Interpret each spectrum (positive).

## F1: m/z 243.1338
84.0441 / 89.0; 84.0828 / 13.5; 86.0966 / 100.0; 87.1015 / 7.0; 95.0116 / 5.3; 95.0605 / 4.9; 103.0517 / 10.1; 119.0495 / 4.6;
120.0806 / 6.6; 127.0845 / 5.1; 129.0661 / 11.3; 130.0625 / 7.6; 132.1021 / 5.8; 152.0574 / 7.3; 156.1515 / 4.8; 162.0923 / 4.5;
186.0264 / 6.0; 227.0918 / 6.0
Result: The ion is C11H19N2O4+. RT 150 s.
Fragment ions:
- m/z 84.0441 C4H6NO+ (loss of C7H13NO3)
- m/z 86.0966 C5H12N+ (loss of C6H7NO4)
- m/z 95.0605 C5H7N2+ (loss of C6H12O4)
- m/z 119.0495 C8H7O+ (loss of C3H12N2O3)
- m/z 120.0806 C8H10N+ (loss of C3H9NO4)
- m/z 129.0661 C5H9N2O2+ (loss of C6H10O2)
- m/z 132.1021 C6H14NO2+ (loss of C5H5NO2)

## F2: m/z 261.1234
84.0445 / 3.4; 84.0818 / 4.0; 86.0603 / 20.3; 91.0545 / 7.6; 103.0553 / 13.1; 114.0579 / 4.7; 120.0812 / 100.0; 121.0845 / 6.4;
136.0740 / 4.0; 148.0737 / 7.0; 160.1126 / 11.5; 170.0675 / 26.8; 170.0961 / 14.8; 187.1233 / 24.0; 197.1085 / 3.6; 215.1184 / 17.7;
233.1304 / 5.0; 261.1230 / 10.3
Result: The ion is C14H17N2O3+. RT 150 s.
Fragment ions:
- m/z 86.0603 C4H8NO+ (loss of C10H9NO2)
- m/z 91.0545 C7H7+ (loss of C7H10N2O3)
- m/z 120.0812 C8H10N+ (loss of C6H7NO3)
- m/z 160.1126 C11H14N+ (loss of C3H3NO3)
- m/z 170.0961 C12H12N+ (loss of C2H5NO3)
- m/z 187.1233 C12H15N2+ (loss of C2H2O3)
- m/z 215.1184 C13H15N2O+ (loss of CH2O2)
- m/z 261.1230 C14H17N2O3+ (precursor)

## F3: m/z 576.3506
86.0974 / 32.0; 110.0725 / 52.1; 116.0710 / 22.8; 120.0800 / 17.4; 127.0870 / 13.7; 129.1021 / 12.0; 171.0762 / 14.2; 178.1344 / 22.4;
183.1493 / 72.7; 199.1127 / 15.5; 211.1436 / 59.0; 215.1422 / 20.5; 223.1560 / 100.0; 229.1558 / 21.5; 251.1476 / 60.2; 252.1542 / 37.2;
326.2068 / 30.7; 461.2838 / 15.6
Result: Ion C28H46N7O6+, likely [M+H]+ of C28H45N7O6; structure open. RT 151 s.
Fragment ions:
- m/z 86.0974 C5H12N+
- m/z 116.0710 C5H10NO2+
- m/z 120.0800 C8H10N+
- m/z 127.0870 C6H11N2O+
- m/z 129.1021 C6H13N2O+
- m/z 171.0762 C7H11N2O3+
- m/z 178.1344 C10H16N3+
- m/z 183.1493 C10H19N2O+
- m/z 199.1127 C14H15O+
- m/z 211.1436 C11H19N2O2+
- m/z 215.1422 C15H19O+
- m/z 223.1560 C11H19N4O+
- m/z 229.1558 C11H21N2O3+
Ranked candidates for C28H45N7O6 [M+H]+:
- CC(C)CC(NC(=O)C1CCCN1C(=O)C(CC(C)C)NC(=O)C(N)Cc1cnc[nH]1)C(=O)N1CCCC1C(=O)O (5%)
- CCC(C)C(NC(=O)C1CCCN1C(=O)C(NC(=O)C(N)Cc1cnc[nH]1)C(C)CC)C(=O)N1CCCC1C(=O)O (in silico) (4%)
- CC(C)CC(N)C(=O)NC(Cc1cnc[nH]1)C(=O)N1CCCC1C(=O)NC(CC(C)C)C(=O)N1CCCC1C(=O)O (in silico) (3%)
- something else (88%)

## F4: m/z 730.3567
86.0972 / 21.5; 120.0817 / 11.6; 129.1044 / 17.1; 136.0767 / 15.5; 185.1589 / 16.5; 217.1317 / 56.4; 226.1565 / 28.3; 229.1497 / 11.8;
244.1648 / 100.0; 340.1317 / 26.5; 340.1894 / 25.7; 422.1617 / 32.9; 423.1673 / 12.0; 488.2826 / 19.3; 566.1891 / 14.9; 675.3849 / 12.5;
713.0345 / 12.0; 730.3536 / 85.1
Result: Ion C39H46F2N7O5+; neutral C39H45F2N7O5, RDBE 20; structure open. RT 158 s.
Fragment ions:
- m/z 86.0972 C5H12N+
- m/z 136.0767 C5H11FNO2+
- m/z 226.1565 C8H21FN3O3+
- m/z 229.1497 C12H19F2N2+
- m/z 244.1648 C11H22N3O3+
- m/z 730.3536 C39H46F2N7O5+ (precursor)

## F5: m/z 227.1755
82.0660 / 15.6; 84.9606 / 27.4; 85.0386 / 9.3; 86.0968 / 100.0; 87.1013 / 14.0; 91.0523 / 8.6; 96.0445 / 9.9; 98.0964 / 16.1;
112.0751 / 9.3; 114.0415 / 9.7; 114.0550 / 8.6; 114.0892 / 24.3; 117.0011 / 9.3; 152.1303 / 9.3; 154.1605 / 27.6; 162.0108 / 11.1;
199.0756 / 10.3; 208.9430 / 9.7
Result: The ion is C12H23N2O2+. RT 190 s.
Fragment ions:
- m/z 82.0660 C5H8N+ (loss of C7H15NO2)
- m/z 86.0968 C5H12N+ (loss of C7H11NO2)
- m/z 96.0445 C5H6NO+ (loss of C7H17NO)
- m/z 98.0964 C6H12N+ (loss of C6H11NO2)
- m/z 112.0751 C6H10NO+ (loss of C6H13NO)
- m/z 114.0550 C5H8NO2+ (loss of C7H15N)
Ranked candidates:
- Leucylleucine, CC(C)CC(N)C(=O)NC(CC(C)C)C(=O)O as [M+H-H2O]+ (21%)
- Cyclo-(Leu-Ile), CCC(C)C1N=C(O)C(CC(C)C)N=C1O as [M+H]+ (5%)
- Cyclo(L-leucyl-leucyl), CC(C)CC1NC(=O)C(CC(C)C)NC1=O as [M+H]+ (4%)
- Crotetamide, CC=CC(=O)N(CC)C(CC)C(=O)N(C)C as [M+H]+ (4%)
- something else (66%)

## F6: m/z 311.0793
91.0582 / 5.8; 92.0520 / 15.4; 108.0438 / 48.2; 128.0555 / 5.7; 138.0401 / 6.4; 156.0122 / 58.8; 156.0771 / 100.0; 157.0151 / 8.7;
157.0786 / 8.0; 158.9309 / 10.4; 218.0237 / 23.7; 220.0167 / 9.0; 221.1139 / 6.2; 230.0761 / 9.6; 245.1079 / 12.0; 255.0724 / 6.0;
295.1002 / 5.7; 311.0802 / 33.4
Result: Tentative: Sulfadimethoxine (C12H14N4O4S, [M+H]+), COc1cc(NS(=O)(=O)c2ccc(N)cc2)nc(OC)n1, or a close isomer. Alternative with the same formula: Sulfadoxine (COc1ncnc(NS(=O)(=O)c2ccc(N)cc2)c1OC). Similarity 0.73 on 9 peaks. RT 200 s.
Fragment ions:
- m/z 92.0520 C3H10NS+
- m/z 108.0438 C6H6NO+
- m/z 156.0122 C6H6NO2S+ (loss of C6H9N3O2)
- m/z 156.0771 C6H10N3O2+ (loss of C6H5NO2S)
- m/z 218.0237 C6H8N3O4S+ (loss of C6H7N)
- m/z 311.0802 C12H15N4O4S+ (precursor)

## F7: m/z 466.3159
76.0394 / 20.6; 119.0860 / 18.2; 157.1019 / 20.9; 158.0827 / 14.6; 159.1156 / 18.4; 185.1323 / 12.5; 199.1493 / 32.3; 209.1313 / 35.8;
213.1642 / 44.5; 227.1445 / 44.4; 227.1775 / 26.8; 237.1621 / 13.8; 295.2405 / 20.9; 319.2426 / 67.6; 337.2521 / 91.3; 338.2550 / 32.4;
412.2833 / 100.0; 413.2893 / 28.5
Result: Formula C26H43NO6, ion [M+H]+. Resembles glycocholic acid (CC(CCC(=O)NCC(=O)O)C1CCC2C3C(O)CC4CC(O)CCC4(C)C3CC(O)C12C) but not peak for peak; possibly an isomer. RT 252 s.
Fragment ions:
- m/z 76.0394 C2H6NO2+
- m/z 119.0860 C9H11+
- m/z 157.1019 C12H13+
- m/z 185.1323 C14H17+
- m/z 199.1493 C15H19+
- m/z 209.1313 C16H17+
- m/z 213.1642 C16H21+
- m/z 319.2426 C24H31+ (loss of C2H13NO6)
- m/z 337.2521 C24H33O+ (loss of C2H11NO5)
- m/z 412.2833 C26H38NO3+ (loss of 3 H2O)

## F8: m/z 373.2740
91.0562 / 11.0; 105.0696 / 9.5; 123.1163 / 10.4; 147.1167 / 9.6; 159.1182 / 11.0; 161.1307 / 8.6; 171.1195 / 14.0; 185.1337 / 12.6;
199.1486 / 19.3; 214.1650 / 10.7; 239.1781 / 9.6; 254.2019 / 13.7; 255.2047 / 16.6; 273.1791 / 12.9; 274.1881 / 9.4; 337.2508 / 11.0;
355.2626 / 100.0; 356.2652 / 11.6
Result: The ion is C24H37O3+. Class: Steroids and steroid derivatives. RT 286 s.
Fragment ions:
- m/z 105.0696 C8H9+
- m/z 123.1163 C9H15+
- m/z 147.1167 C11H15+
- m/z 199.1486 C15H19+ (loss of C9H18O3)
- m/z 239.1781 C18H23+ (loss of C6H14O3)
- m/z 254.2019 C19H26+•
- m/z 337.2508 C24H33O+ (loss of 2 H2O)
- m/z 355.2626 C24H35O2+ (loss of H2O)

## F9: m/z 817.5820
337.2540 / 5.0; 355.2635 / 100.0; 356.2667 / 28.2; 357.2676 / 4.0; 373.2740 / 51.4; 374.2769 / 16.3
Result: The ion is C48H81O10+. RT 288 s.
Fragment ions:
- m/z 337.2540 C24H33O+
- m/z 355.2635 C24H35O2+
- m/z 373.2740 C24H37O3+
Ranked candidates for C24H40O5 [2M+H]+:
- cholic acid, CC(CCC(=O)O)C1CCC2C3C(O)CC4CC(O)CCC4(C)C3CC(O)C12C (30%)
- something else (70%)

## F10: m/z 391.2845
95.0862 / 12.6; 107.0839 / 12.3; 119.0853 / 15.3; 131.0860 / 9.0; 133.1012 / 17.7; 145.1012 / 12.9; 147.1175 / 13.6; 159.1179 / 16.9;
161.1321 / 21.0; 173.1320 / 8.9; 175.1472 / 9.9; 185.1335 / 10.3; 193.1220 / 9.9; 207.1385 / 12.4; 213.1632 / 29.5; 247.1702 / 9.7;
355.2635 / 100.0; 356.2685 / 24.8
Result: Neutral formula C24H40O5 ([M+H-H2O]+); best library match cholic acid, SMILES CC(CCC(=O)O)C1CCC2C3C(O)CC4CC(O)CCC4(C)C3CC(O)C12C. The spectrum does not separate it from CC(CCC(=O)O)C1CCC2(O)C3C(O)CC4CC(O)CCC4(C)C3CCC12C. RT 288 s.
Fragment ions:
- m/z 95.0862 C7H11+
- m/z 119.0853 C9H11+
- m/z 131.0860 C10H11+
- m/z 133.1012 C10H13+
- m/z 145.1012 C11H13+
- m/z 147.1175 C11H15+
- m/z 161.1321 C12H17+
- m/z 173.1320 C13H17+
- m/z 175.1472 C13H19+
- m/z 185.1335 C14H17+
- m/z 193.1220 C12H17O2+ (loss of C12H22O2)
- m/z 207.1385 C13H19O2+ (loss of C11H20O2)
- m/z 213.1632 C16H21+ (loss of C8H18O4)
- m/z 247.1702 C16H23O2+ (loss of C8H16O2)
- m/z 355.2635 C24H35O2+ (loss of 2 H2O)

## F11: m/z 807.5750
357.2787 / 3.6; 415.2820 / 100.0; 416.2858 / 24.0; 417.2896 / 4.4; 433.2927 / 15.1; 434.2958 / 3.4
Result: The ion is C48H80NaO8+. RT 351 s.

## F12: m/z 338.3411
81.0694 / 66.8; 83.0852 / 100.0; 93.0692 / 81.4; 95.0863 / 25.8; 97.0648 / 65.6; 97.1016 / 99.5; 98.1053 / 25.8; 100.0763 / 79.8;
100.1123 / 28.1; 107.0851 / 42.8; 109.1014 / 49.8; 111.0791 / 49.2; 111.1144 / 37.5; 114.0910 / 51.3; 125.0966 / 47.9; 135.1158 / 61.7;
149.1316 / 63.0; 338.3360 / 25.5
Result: The ion is C22H44NO+. RT 364 s.
Fragment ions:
- m/z 81.0694 C6H9+
- m/z 83.0852 C6H11+
- m/z 93.0692 C7H9+
- m/z 95.0863 C7H11+
- m/z 97.0648 C6H9O+
- m/z 97.1016 C7H13+
- m/z 100.0763 C5H10NO+
- m/z 100.1123 C6H14N+
- m/z 107.0851 C8H11+
- m/z 109.1014 C8H13+
- m/z 114.0910 C6H12NO+
- m/z 125.0966 C8H13O+
- m/z 149.1316 C11H17+ (loss of C11H27NO)

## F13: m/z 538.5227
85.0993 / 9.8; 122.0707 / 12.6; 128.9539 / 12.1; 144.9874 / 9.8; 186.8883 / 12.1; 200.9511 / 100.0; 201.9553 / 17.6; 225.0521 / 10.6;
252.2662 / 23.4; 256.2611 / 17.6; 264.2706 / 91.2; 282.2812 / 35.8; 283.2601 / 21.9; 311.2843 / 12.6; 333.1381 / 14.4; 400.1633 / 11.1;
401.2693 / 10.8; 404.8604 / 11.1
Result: Fragments are those of a ceramide. Mass fits Cer 18:1;O2/16:0, C34H67NO3, as [M+H]+. RT 391 s.

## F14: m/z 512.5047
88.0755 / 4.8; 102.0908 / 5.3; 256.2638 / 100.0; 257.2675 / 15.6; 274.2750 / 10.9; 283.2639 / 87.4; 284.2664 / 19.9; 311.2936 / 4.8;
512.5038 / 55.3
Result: The ion is C32H66NO3+. RT 403 s.
Fragment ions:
- m/z 88.0755 C4H10NO+
- m/z 102.0908 C5H12NO+
- m/z 256.2638 C16H34NO+
- m/z 274.2750 C16H36NO2+
- m/z 283.2639 C18H35O2+
- m/z 311.2936 C20H39O2+

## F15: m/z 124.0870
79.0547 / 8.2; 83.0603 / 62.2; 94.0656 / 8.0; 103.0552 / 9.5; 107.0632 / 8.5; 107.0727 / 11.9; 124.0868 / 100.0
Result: The ion is C6H10N3+. RT 415 s.
Fragment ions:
- m/z 83.0603 C4H7N2+ (loss of C2H3N)
- m/z 124.0868 C6H10N3+ (precursor)

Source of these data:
Acquired on: maXis
Preparation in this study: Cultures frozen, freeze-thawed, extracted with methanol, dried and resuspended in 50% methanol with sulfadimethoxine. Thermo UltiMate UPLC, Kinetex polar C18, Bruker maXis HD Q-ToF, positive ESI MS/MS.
This injection: run type: medium control; medium: fecal culture medium with bile salts; method: polar C18 reverse phase, positive ESI, maXis Q-ToF; extract: methanol; time: 72 h anaerobic incubation; strain: Propionibacterium acnes HL110PA1
Project: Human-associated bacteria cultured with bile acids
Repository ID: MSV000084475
